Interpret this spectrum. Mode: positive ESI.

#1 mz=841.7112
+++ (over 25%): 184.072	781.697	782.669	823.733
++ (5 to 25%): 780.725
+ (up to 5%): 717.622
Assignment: Level 3: SM 44:2;O2 | C49H97N2O6P | [M+H]+. Sum composition; the individual chains are not resolved. RT = 1457 s

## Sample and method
Organism: Homo sapiens
Acquired on: LTQ Velos ETD
Preparation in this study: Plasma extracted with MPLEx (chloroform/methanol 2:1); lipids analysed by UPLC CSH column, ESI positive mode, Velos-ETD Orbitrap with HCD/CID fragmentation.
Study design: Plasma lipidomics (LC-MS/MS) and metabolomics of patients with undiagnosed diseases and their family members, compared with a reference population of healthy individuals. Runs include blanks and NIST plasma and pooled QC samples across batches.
Method: LC-MS/MS lipidomics, positive mode
Clinical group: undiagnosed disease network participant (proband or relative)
Material: blood plasma
Data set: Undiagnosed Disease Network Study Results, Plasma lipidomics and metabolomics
